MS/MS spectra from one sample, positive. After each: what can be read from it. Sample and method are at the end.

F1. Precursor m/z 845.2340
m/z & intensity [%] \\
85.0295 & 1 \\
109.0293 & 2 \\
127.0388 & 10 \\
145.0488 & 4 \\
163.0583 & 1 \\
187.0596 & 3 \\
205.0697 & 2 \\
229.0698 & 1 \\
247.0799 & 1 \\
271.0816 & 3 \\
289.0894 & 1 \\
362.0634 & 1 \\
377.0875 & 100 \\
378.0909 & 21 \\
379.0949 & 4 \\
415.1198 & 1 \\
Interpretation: Composition C36H45O23+; not identified further. RT 4.0 min.
Peak formulas, by exact mass: 127.0388: C6H7O3+ | 145.0488: C6H9O4+ | 377.0875: C18H17O9+

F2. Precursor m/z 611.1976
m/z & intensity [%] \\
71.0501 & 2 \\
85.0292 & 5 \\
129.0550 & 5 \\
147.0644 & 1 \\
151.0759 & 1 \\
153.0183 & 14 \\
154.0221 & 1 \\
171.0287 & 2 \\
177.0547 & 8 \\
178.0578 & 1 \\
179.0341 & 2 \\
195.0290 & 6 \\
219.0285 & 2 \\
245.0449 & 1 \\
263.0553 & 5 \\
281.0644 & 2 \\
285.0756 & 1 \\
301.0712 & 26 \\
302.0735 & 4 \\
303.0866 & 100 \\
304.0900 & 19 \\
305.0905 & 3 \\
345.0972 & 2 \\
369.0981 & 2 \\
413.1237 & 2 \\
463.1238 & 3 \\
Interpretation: Neutral formula C28H34O15 ([M+H]+); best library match Hesperidin, SMILES O=C1CC(c2ccc(OC)c(O)c2)Oc2cc(OC3OC(COC4OC(C)C(O)C(O)C4O)C(O)C(O)C3O)cc(O)c21. The spectrum does not separate it from Neohesperidin (COc1ccc(C2CC(=O)c3c(O)cc(OC4OC(CO)C(O)C(O)C4OC4OC(C)C(O)C(O)C4O)cc3O2)cc1O). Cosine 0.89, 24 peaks. RT 4.1 min.
Peak formulas, by exact mass: 71.0501: C4H7O+ | 85.0292: C4H5O2+ | 129.0550: C6H9O3+ | 151.0759: C9H11O2+ | 153.0183: C7H5O4+ | 171.0287: C7H7O5+ | 177.0547: C10H9O3+ | 179.0341: C9H7O4+ | 195.0290: C9H7O5+ | 219.0285: C11H7O5+ | 245.0449: C13H9O5+ | 263.0553: C13H11O6+ | 285.0756: C16H13O5+ | 301.0712: C16H13O6+ | 303.0866: C16H15O6+ | 345.0972: C18H17O7+ | 369.0981: C20H17O7+ | 413.1237: C22H21O8+ loss of C6H14O7

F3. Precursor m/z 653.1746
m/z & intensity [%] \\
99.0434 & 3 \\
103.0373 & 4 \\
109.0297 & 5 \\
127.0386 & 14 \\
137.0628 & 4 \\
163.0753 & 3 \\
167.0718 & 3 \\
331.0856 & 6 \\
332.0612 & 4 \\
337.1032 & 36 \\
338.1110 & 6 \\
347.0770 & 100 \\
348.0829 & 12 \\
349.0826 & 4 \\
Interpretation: Composition C29H33O17+; not identified further. RT 4.2 min.
Peak formulas, by exact mass: 127.0386: C6H7O3+ | 347.0770: C17H15O8+

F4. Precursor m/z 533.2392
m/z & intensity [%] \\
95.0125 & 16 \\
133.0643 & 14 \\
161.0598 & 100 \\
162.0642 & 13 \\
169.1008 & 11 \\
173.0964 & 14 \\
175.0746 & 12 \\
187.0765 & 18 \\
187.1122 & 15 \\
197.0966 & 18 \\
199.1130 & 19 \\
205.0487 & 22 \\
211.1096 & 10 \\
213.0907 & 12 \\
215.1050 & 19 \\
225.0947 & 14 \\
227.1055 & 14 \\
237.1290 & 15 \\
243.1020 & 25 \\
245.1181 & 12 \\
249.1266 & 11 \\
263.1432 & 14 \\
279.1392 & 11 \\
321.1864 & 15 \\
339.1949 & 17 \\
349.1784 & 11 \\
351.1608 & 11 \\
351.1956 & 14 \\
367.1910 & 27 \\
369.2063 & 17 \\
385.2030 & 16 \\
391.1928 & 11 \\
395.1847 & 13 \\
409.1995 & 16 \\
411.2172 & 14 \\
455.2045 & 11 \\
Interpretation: C28H37O10+; most likely C28H36O10 as [M+H]+. No structure assigned. RT 4.3 min.
Structure candidates for C28H36O10 [M+H]+, most likely first: Nomilinic acid, CC(=O)OC(CC(=O)O)C1(C)C(C(C)(C)O)CC(=O)C2(C)C1CCC1(C)C(c3ccoc3)OC(=O)C3OC312 (0.48) | CC(=O)OC(C)(C)C1C(=O)CC2(C)C(CCC3(C)C(c4ccoc4)OC(=O)C4OC432)C1(C)C(O)CC(=O)O (0.06) | CC(=O)OC1CC2C(C)(C)OC(=O)CC(O)C2(C)C2C(O)CC3(C)C(c4ccoc4)OC(=O)C4OC43C12C (0.05) | not listed (0.41)
Peak formulas, by exact mass: 95.0125: C5H3O2+ | 133.0643: C9H9O+ | 161.0598: C10H9O2+ | 169.1008: C13H13+ | 173.0964: C12H13O+ | 175.0746: C11H11O2+ | 187.0765: C12H11O2+ | 187.1122: C13H15O+ | 197.0966: C14H13O+ | 199.1130: C14H15O+ | 213.0907: C14H13O2+ | 243.1020: C15H15O3+ | 245.1181: C15H17O3+ | 249.1266: C18H17O+ | 263.1432: C19H19O+ | 279.1392: C19H19O2+ | 321.1864: C22H25O2+ | 339.1949: C22H27O3+ loss of C6H10O7 | 351.1608: C22H23O4+ loss of C6H14O6 | 351.1956: C23H27O3+ loss of C5H10O7 | 367.1910: C23H27O4+ loss of C5H10O6 | 369.2063: C23H29O4+ loss of C5H8O6 | 385.2030: C23H29O5+ loss of C5H8O5 | 395.1847: C24H27O5+ loss of C4H10O5 | 411.2172: C25H31O5+ loss of C3H6O5

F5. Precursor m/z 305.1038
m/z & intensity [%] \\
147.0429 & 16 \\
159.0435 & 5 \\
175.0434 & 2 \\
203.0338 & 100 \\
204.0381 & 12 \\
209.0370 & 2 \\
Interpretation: [M+H]+, C16H16O6, CC(C)(O)C(O)COc1c2ccoc2cc2oc(=O)ccc12, Oxypeucedanin [level 2]. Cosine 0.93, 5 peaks. RT 4.5 min.
Peak formulas, by exact mass: 159.0435: C10H7O2+ loss of C6H10O4 | 203.0338: C11H7O4+ (*Oc1c2ccoc2cc2oc(=O)ccc12)

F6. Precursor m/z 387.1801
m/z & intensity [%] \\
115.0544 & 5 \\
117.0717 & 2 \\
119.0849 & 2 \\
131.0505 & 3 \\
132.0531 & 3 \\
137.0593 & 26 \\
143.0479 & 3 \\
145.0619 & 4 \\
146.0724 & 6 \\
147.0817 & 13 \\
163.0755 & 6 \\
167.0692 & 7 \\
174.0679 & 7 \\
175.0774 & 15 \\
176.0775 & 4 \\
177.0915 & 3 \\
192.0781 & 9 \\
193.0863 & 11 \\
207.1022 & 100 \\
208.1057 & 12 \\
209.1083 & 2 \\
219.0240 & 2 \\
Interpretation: Composition C22H27O6+; not identified further. RT 4.8 min.
Peak formulas, by exact mass: 115.0544: C9H7+ | 137.0593: C8H9O2+ | 163.0755: C10H11O2+ | 193.0863: C11H13O3+ loss of C11H14O3 | 207.1022: C12H15O3+ loss of C10H12O3

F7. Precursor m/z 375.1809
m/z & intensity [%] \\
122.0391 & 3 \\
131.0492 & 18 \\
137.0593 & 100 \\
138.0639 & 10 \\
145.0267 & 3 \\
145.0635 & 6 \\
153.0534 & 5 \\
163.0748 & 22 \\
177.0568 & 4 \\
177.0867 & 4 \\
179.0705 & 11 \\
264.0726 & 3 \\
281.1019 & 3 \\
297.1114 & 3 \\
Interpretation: Putatively Hexahydrocurcumin (C21H26O6, [M+H]+): COc1cc(CCC(=O)CC(O)CCc2ccc(O)c(OC)c2)ccc1O. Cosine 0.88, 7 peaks. RT 4.8 min.
Peak formulas, by exact mass: 131.0492: C9H7O+ | 137.0593: C8H9O2+ (*Cc1ccc(O)c(OC)c1) | 163.0748: C10H11O2+ | 179.0705: C10H11O3+ loss of C11H16O3

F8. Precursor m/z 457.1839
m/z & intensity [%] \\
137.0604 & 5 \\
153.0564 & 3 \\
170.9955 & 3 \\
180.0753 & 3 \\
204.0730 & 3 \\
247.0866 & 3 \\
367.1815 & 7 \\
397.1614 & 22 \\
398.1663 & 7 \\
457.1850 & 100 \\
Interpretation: C23H30NaO8+; most likely C23H30O8 as [M+Na]+. No structure assigned. RT 5.0 min.
Peak formulas, by exact mass: 137.0604: C8H9O2+ | 397.1614: C21H26NaO6+ loss of C2H4O2 | 457.1850: precursor

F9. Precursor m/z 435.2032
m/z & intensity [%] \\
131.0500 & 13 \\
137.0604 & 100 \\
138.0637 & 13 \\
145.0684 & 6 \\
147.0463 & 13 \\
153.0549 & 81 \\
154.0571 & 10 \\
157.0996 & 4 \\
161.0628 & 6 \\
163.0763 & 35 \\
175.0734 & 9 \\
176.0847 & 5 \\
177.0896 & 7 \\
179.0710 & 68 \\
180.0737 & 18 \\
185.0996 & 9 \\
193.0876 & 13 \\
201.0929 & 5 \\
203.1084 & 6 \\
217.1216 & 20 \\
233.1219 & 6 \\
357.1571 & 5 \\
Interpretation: C23H31O8+; most likely C23H30O8 as [M+H]+. No structure assigned. RT 5.0 min.
Peak formulas, by exact mass: 131.0500: C9H7O+ | 137.0604: C8H9O2+ | 153.0549: C8H9O3+ | 163.0763: C10H11O2+ | 179.0710: C10H11O3+ | 217.1216: C14H17O2+

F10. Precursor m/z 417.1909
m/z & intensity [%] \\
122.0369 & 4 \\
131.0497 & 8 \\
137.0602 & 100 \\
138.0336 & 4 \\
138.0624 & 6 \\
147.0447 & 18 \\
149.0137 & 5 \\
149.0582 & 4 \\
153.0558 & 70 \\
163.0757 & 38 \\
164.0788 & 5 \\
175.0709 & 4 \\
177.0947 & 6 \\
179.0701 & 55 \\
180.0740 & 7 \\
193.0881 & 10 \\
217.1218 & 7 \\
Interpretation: Composition C23H29O7+; not identified further. Class: Diarylheptanoids. RT 5.5 min.
Peak formulas, by exact mass: 131.0497: C9H7O+ | 137.0602: C8H9O2+ | 147.0447: C9H7O2+ | 163.0757: C10H11O2+ | 179.0701: C10H11O3+ | 217.1218: C14H17O2+

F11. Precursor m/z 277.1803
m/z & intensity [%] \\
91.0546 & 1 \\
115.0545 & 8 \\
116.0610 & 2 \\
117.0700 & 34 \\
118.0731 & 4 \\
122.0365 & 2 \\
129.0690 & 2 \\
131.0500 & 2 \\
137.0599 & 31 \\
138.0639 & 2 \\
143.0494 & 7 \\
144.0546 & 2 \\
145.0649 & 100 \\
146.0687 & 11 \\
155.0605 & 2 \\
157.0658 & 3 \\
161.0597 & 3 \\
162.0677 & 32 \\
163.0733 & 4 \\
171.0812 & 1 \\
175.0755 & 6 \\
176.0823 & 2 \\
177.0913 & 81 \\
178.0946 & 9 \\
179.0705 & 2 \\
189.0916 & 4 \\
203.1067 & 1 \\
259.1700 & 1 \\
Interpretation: Putatively 6-Gingerol (C17H26O4, [M+H-H2O]+): CCCCCC(O)CC(=O)CCc1ccc(O)c(OC)c1. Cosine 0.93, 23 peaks. RT 5.7 min.
Peak formulas, by exact mass: 91.0546: C7H7+ benzyl/tropylium | 115.0545: C9H7+ loss of C8H18O3 | 117.0700: C9H9+ loss of C8H16O3 | 131.0500: C9H7O+ loss of C8H18O2 | 137.0599: C8H9O2+ loss of C9H16O | 143.0494: C10H7O+ loss of C7H18O2 | 145.0649: C10H9O+ loss of C7H16O2 | 161.0597: C10H9O2+ loss of C7H16O | 162.0677: C10H10O2+• | 175.0755: C11H11O2+ loss of C6H14O | 177.0913: C11H13O2+ loss of C6H12O | 189.0916: C12H13O2+ loss of C5H12O | 203.1067: C13H15O2+ loss of C4H10O | 259.1700: C17H23O2+ loss of H2O

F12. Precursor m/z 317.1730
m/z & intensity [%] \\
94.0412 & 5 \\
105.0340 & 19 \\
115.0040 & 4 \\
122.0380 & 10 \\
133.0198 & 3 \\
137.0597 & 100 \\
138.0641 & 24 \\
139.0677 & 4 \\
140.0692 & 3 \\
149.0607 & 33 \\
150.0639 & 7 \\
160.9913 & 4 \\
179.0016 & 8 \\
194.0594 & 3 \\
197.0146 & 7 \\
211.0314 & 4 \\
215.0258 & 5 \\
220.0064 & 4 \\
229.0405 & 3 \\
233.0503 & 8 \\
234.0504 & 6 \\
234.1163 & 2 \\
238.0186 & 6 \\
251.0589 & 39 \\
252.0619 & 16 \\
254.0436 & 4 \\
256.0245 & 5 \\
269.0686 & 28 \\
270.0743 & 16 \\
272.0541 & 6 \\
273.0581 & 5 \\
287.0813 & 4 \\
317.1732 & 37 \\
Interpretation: C17H26NaO4+; most likely C17H26O4 as [M+Na]+. No structure assigned. RT 5.7 min.
Structure candidates for C17H26O4 [M+Na]+, most likely first: 6-Gingerol, CCCCCC(O)CC(=O)CCc1ccc(O)c(OC)c1 (0.16) | Nordihydrocapsiate, COc1cc(COC(=O)CCCCCC(C)C)ccc1O (0.08) | (4-hydroxy-3-methoxyphenyl)methyl nonanoate, CCCCCCCCC(=O)OCc1ccc(O)c(OC)c1 (0.04) | not listed (0.72)
Peak formulas, by exact mass: 105.0340: C7H5O+ | 137.0597: C8H9O2+ loss of C9H17NaO2 | 149.0607: C9H9O2+ loss of C8H17NaO2 | 317.1732: precursor

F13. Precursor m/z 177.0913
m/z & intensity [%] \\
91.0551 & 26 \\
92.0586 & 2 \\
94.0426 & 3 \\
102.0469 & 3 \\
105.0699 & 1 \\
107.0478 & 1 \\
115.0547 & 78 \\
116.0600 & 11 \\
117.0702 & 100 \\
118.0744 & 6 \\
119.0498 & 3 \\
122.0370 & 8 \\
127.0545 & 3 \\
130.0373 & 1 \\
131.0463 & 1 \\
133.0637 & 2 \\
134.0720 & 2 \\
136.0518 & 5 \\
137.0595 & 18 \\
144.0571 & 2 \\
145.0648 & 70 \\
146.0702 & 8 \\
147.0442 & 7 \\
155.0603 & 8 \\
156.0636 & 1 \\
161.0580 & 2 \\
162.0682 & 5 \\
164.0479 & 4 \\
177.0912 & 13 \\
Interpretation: Composition C11H13O2+; not identified further. Co-elutes with F11, which gives this ion as a fragment: possibly formed in the source. RT 5.7 min.
Peak formulas, by exact mass: 91.0551: C7H7+ loss of C4H6O2 | 115.0547: C9H7+ loss of C2H6O2 | 117.0702: C9H9+ loss of C2H4O2 | 137.0595: C8H9O2+ loss of C3H4 | 145.0648: C10H9O+ loss of CH4O | 147.0442: C9H7O2+ loss of C2H6 | 177.0912: precursor

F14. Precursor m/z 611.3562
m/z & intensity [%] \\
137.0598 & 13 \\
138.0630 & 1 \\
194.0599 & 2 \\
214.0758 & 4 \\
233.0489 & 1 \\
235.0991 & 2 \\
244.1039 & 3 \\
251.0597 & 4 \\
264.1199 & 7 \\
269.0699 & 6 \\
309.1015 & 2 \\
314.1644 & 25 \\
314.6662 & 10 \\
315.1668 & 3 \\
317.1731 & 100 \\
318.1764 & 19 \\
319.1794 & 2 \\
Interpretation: Composition C34H52NaO8+; not identified further. RT 5.7 min.
Peak formulas, by exact mass: 137.0598: C8H9O2+ | 317.1731: C17H26NaO4+

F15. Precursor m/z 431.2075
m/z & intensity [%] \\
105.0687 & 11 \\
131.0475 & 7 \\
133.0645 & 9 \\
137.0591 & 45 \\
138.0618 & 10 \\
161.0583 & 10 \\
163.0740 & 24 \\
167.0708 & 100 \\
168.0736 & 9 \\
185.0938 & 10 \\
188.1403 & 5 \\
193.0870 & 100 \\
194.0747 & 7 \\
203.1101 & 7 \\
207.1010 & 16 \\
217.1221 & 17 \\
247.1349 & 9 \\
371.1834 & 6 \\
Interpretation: Composition C24H31O7+; not identified further. RT 5.9 min.
Peak formulas, by exact mass: 133.0645: C9H9O+ | 137.0591: C8H9O2+ | 167.0708: C9H11O3+ | 193.0870: C11H13O3+ | 207.1010: C12H15O3+ | 217.1221: C14H17O2+

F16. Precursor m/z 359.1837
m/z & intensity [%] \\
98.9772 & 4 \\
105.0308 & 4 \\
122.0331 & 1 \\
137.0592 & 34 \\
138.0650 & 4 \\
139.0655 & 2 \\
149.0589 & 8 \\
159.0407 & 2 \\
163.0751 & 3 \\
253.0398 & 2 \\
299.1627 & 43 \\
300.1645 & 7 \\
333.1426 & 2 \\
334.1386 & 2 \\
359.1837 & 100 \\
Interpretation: C19H28NaO5+; most likely C19H28O5 as [M+Na]+. No structure assigned. RT 6.6 min.
Structure candidates for C19H28O5 [M+Na]+, most likely first: [6]-Gingerol monoacetate, CCCCCC(CC(=O)CCc1ccc(O)c(OC)c1)OC(C)=O (0.43) | not listed (0.57)
Peak formulas, by exact mass: 105.0308: C5H6NaO+ | 137.0592: C8H9O2+ | 149.0589: C9H9O2+ | 163.0751: C10H11O2+ loss of C9H17NaO3 | 299.1627: C17H24NaO3+ loss of C2H4O2 | 359.1837: precursor

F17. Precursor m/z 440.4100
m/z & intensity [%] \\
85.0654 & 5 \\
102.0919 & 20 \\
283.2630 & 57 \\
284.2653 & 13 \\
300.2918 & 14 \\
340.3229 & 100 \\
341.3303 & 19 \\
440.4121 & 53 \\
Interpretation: C27H54NO3+; most likely C27H53NO3 as [M+H]+. No structure assigned. RT 7.8 min.
Structure candidates for C27H53NO3 [M+H]+, most likely first: CCCCCCCCCCCCCCCC(=O)OCCN1C(C)(C)CC(O)CC1(C)C (in silico) (0.20) | not listed (0.80)
Peak formulas, by exact mass: 85.0654: C5H9O+ | 102.0919: C5H12NO+ | 283.2630: C18H35O2+ loss of C9H19NO | 340.3229: C21H42NO2+ loss of C6H12O | 440.4121: precursor

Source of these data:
Source given for the study: food metagenome
Mass spectrometer: maXis
Extract: ethanol
Material: food and beverage
Method: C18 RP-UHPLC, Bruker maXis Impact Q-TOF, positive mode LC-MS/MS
Dataset: Global Foodomics dataset 3500
MassIVE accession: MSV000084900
